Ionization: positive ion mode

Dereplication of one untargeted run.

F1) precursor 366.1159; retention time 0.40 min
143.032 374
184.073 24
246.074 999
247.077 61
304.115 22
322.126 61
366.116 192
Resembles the [M+Na]+ spectrum of a known compound (O=CC(NC(Cc1ccccc1)C(=O)O)C(O)C(O)C(O)CO, m/z 350.1210); the precursor differs by +O. That gives C15H21NO8 ([M+Na]+). Suggests an extra oxygen (hydroxylated or oxidized form). The link is tentative.
Peak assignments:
  366.116 precursor
  322.126 C14H21NNaO6+ loss of CO2
  304.115 C14H19NNaO5+ loss of CH2O3
  246.074 C11H13NNaO4+
  184.073 C10H11NNaO+
  143.032 C4H8NaO4+

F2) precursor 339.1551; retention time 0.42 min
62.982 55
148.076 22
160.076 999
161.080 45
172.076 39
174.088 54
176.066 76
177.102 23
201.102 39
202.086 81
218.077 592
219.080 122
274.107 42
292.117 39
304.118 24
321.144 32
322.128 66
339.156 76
Ion C16H23N2O6+, likely [M+H]+ of C16H22N2O6; structure open. (p = 0.91).
Structure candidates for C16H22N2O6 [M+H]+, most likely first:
  Oc1ccc2[nH]cc(CCNCC3(O)OCC(O)C(O)C3O)c2c1, p=0.11
  OCC1OC(O)C(NCCc2c[nH]c3ccc(O)cc23)C(O)C1O (in silico), p=0.04
  OCC1OC(NCCc2c[nH]c3ccc(O)cc23)C(O)C(O)C1O (in silico), p=0.04
  not listed, p=0.81
Peak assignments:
  339.156 precursor
  322.128 C16H20NO6+ loss of NH3
  274.107 C15H16NO4+ loss of CH7NO2
  202.086 C12H12NO2+
  160.076 C10H10NO+

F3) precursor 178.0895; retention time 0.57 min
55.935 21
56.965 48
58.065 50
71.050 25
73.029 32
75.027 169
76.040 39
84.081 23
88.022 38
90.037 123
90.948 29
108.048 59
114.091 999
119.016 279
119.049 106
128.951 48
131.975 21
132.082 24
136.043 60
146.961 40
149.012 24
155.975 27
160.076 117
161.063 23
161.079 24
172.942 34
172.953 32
Ion formula probably C7H16NO2S+. (p = 0.69).
Peak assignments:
  136.043 C4H10NO2S+ loss of C3H6
  119.016 C4H7O2S+ loss of C3H9N
  114.091 C6H12NO+ loss of CH4OS
  108.048 C3H10NOS+ loss of C4H6O
  90.037 C3H8NS+ loss of C4H8O2
  75.027 C3H7S+
  58.065 C3H8N+

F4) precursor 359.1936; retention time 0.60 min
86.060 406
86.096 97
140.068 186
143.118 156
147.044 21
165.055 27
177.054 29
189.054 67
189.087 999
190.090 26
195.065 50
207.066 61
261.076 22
Ion C15H27N4O6+, likely [M+H]+ of C15H26N4O6; structure open. Likely class: Carboxylic acids and derivatives. (p = 0.97).
Structure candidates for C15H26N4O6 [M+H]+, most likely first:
  CC(C)CC(NC(=O)CN)C(=O)N1CC(O)CC1C(=O)NCC(=O)O (in silico), p=0.10
  CCC(C)C(NC(=O)CN)C(=O)N1CC(O)CC1C(=O)NCC(=O)O (in silico), p=0.04
  not listed, p=0.86
Peak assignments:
  195.065 C10H11O4+
  189.087 C7H13N2O4+
  189.054 C11H9O3+
  143.118 C7H15N2O+
  86.096 C5H12N+
  86.060 C4H8NO+

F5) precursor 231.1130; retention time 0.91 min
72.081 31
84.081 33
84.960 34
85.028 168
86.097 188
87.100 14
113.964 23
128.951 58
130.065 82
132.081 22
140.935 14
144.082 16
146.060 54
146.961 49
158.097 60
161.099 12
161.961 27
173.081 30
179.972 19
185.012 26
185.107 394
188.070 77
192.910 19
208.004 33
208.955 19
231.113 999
Ion formula probably C13H15N2O2+. (p = 0.86).
Structure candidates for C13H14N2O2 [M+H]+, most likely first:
  Tetrahydroharman-3-carboxylic acid, CC1NC(C(=O)O)Cc2c1[nH]c1ccccc21, p=0.28
  not listed, p=0.72
Peak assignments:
  231.113 precursor
  188.070 C11H10NO2+ loss of C2H5N
  185.107 C12H13N2+ loss of CH2O2
  158.097 C11H12N+ loss of C2H3NO2
  146.060 C9H8NO+ loss of C4H7NO
  144.082 C10H10N+ loss of C3H5NO2
  132.081 C9H10N+ loss of C4H5NO2
  130.065 C9H8N+
  85.028 C4H5O2+
  84.081 C5H10N+
  72.081 C4H10N+

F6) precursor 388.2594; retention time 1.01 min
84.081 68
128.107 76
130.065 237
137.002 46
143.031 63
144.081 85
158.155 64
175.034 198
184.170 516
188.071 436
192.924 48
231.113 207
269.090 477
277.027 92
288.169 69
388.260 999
Ion C22H34N3O3+, likely [M+H]+ of C22H33N3O3; structure open. (p = 0.91).
Structure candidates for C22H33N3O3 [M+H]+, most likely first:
  CC1(C)CC(O)CC(C)(C)N1CCNC(Cc1c[nH]c2ccccc12)C(=O)O (in silico), p=0.22
  not listed, p=0.78
Peak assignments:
  388.260 precursor
  231.113 C13H15N2O2+
  188.071 C11H10NO2+
  184.170 C11H22NO+
  144.081 C10H10N+
  130.065 C9H8N+
  128.107 C7H14NO+
  84.081 C5H10N+

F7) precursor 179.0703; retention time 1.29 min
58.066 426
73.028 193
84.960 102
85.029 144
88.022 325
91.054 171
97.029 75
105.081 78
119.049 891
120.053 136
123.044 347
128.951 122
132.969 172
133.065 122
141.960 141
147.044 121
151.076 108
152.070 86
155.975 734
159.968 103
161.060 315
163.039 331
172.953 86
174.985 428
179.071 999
The ion is C10H11O3+. (p = 0.99).
Structure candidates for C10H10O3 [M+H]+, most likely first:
  Methyl 4-hydroxycinnamate, COC(=O)C=Cc1ccc(O)cc1, p=0.16
  Coniferyl aldehyde, COc1cc(C=CC=O)ccc1O, p=0.08
  not listed, p=0.76
Peak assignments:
  179.071 precursor
  163.039 C9H7O3+ loss of CH4
  161.060 C10H9O2+ loss of H2O
  151.076 C9H11O2+ loss of CO
  147.044 C9H7O2+ loss of CH4O
  133.065 C9H9O+ loss of CH2O2
  123.044 C7H7O2+ loss of C3H4O
  119.049 C8H7O+ loss of C2H4O2
  97.029 C5H5O2+ loss of C5H6O
  91.054 C7H7+ loss of C3H4O3
  85.029 C4H5O2+ loss of C6H6O
  73.028 C3H5O2+

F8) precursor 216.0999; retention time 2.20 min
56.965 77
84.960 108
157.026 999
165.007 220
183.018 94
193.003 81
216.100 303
The ion is C11H15NNaO2+. This ion alone may not settle the call. (p = 0.97).
Peak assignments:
  216.100 precursor
  157.026 C8H6NaO2+ loss of C3H9N

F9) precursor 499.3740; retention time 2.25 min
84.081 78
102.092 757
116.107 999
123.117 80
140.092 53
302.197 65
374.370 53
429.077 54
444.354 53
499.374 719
Ion C27H51N2O6+, likely [M+H]+ of C27H50N2O6; structure open. (p = 0.94).
Peak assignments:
  499.374 precursor
  302.197 C15H28NO5+
  123.117 C9H15+
  116.107 C6H14NO+
  102.092 C5H12NO+
  84.081 C5H10N+

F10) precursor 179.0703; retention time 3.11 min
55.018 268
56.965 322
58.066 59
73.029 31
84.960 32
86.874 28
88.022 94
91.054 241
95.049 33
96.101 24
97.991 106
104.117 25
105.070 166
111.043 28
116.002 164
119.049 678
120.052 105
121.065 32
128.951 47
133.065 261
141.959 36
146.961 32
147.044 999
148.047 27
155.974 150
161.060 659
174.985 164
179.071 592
Ion C10H11O3+, likely [M+H]+ of C10H10O3; structure open. (p = 0.93).
Structure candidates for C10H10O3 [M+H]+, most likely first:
  Coniferyl aldehyde, COc1cc(C=CC=O)ccc1O, p=0.18
  3-(3-hydroxy-4-methoxyphenyl)prop-2-enal, COc1ccc(C=CC=O)cc1O, p=0.05
  Methyl 4-hydroxycinnamate, COC(=O)C=Cc1ccc(O)cc1, p=0.05
  not listed, p=0.72
Peak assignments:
  179.071 precursor
  161.060 C10H9O2+ loss of H2O
  147.044 C9H7O2+ loss of CH4O
  133.065 C9H9O+ loss of CH2O2
  119.049 C8H7O+ loss of C2H4O2
  105.070 C8H9+ loss of C2H2O3
  91.054 C7H7+ loss of C3H4O3
  55.018 C3H3O+

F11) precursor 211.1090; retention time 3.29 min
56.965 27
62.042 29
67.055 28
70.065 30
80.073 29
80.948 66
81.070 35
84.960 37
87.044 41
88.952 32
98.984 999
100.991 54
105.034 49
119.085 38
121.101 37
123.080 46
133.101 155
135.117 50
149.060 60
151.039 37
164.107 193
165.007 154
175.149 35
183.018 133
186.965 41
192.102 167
Ion C8H20O4P+, likely [M+H]+ of C8H19O4P; structure open. Likely class: Organic phosphoric acids and derivatives. (p = 0.94).
Structure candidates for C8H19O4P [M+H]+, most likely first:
  Di-n-butyl phosphate, CCCCOP(=O)(O)OCCCC, p=0.19
  not listed, p=0.81
Peak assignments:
  123.080 C8H11O+ loss of H9O3P
  98.984 H4O4P+

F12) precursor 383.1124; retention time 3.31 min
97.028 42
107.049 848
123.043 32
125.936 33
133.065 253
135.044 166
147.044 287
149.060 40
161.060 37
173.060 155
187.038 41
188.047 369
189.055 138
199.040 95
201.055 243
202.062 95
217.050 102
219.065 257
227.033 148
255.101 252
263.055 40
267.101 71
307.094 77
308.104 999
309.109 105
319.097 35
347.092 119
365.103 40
Ion formula probably C21H19O7+. (p = 0.69).
Peak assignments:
  347.092 C21H15O5+ loss of 2 H2O
  308.104 C19H16O4+•
  267.101 C17H15O3+
  263.055 C13H11O6+
  255.101 C16H15O3+
  227.033 C13H7O4+
  219.065 C12H11O4+
  217.050 C12H9O4+
  201.055 C12H9O3+
  199.040 C12H7O3+
  189.055 C11H9O3+
  188.047 C11H8O3+•
  187.038 C11H7O3+
  173.060 C11H9O2+
  147.044 C9H7O2+
  135.044 C8H7O2+
  133.065 C9H9O+
  107.049 C7H7O+
  97.028 C5H5O2+

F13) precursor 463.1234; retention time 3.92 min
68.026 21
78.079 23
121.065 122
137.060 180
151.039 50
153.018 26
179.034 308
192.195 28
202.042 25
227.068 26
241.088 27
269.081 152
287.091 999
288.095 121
The ion is C22H23O11+. Likely class: Isoflavonoids. (p = 0.99).
Peak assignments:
  287.091 C16H15O5+
  269.081 C16H13O4+
  179.034 C9H7O4+
  151.039 C8H7O3+
  137.060 C8H9O2+
  121.065 C8H9O+

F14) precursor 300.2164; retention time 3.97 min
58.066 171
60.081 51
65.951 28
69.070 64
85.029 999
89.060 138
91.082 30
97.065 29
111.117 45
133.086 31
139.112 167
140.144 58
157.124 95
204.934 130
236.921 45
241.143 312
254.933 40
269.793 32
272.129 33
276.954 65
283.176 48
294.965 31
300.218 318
Fragments are those of a acylcarnitine. Mass fits CAR 9:1, C16H29NO4, as [M+H]+.
Peak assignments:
  300.218 precursor
  241.143 C13H21O4+ loss of C3H9N
  140.144 C9H18N+
  139.112 C9H15O+
  111.117 C8H15+
  85.029 C4H5O2+
  69.070 C5H9+
  60.081 C3H10N+
  58.066 C3H8N+

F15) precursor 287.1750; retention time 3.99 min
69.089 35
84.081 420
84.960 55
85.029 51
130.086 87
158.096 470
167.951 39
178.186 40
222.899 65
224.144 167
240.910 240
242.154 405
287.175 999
Ion formula probably C17H23N2O2+. (p = 0.53).
Peak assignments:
  287.175 precursor
  242.154 C16H20NO+ loss of CH3NO
  224.144 C16H18N+ loss of CH5NO2
  158.096 C11H12N+
  130.086 C6H12NO2+
  85.029 C4H5O2+
  84.081 C5H10N+

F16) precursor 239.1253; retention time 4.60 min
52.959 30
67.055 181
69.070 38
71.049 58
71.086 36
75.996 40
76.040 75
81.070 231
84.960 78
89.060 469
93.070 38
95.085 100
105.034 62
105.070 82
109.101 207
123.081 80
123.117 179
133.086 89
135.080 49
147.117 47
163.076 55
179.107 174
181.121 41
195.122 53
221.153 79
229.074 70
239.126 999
Ion C11H20NaO4+, likely [M+Na]+ of C11H20O4; structure open. This ion alone may not settle the call. (p = 0.93).
Peak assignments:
  239.126 precursor
  181.121 C9H18NaO2+ loss of C2H2O2
  179.107 C11H15O2+ loss of H5NaO2
  147.117 C11H15+ loss of H5NaO4
  135.080 C9H11O+
  133.086 C6H13O3+
  123.117 C9H15+
  123.081 C8H11O+
  109.101 C8H13+
  105.070 C8H9+
  105.034 C7H5O+
  95.085 C7H11+
  93.070 C7H9+
  89.060 C4H9O2+
  81.070 C6H9+
  71.086 C5H11+
  71.049 C4H7O+
  69.070 C5H9+
  67.055 C5H7+

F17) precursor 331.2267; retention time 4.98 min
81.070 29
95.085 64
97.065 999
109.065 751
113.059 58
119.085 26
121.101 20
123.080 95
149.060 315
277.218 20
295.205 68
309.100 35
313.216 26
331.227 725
C21H30O3, [M+H]+: 21-hydroxyprogesterone64-85-7 or an isomer (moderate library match). CC12CCC(=O)C=C1CCC1C2CCC2(C)C(C(=O)CO)CCC12. Class: Steroids and steroid derivatives.
Peak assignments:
  331.227 precursor
  313.216 C21H29O2+ loss of H2O
  295.205 C21H27O+ loss of 2 H2O
  123.080 C8H11O+
  121.101 C9H13+
  119.085 C9H11+
  109.065 C7H9O+
  97.065 C6H9O+
  95.085 C7H11+
  81.070 C6H9+

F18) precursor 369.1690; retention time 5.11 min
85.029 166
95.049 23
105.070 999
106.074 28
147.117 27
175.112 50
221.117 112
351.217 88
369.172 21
The ion is C22H25O5+. (p = 0.94).
Structure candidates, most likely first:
  Cc1ccc(C2OC3COC(c4ccc(C)cc4)OC3C(C(O)CO)O2)cc1 as [M+H-H2O]+, p=0.30
  Cc1ccc(C2OCC3OC4COC(c5ccc(C)cc5)OC4C3O2)cc1 as [M+H]+ (in silico), p=0.04
  Cc1ccc(C2OCC3OCC4OC(c5ccc(C)cc5)OC4C3O2)cc1 as [M+H]+ (in silico), p=0.04
  not listed, p=0.62
Peak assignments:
  369.172 precursor
  221.117 C13H17O3+
  175.112 C12H15O+
  105.070 C8H9+
  85.029 C4H5O2+

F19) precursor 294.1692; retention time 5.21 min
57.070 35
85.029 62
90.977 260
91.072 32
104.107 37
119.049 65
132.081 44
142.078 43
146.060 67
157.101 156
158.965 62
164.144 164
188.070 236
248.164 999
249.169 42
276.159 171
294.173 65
Ion formula probably C16H24NO4+. (p = 0.59).
Peak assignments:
  294.173 precursor
  276.159 C16H22NO3+ loss of H2O
  248.164 C15H22NO2+ loss of CH2O2
  164.144 C11H18N+
  157.101 C12H13+
  146.060 C9H8NO+
  132.081 C9H10N+
  119.049 C8H7O+
  85.029 C4H5O2+

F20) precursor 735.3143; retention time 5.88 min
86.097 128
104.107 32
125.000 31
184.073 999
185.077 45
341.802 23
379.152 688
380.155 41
The ion is best explained as C25H56N2O20P+.
Peak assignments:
  184.073 C5H15NO4P+
  86.097 C5H12N+
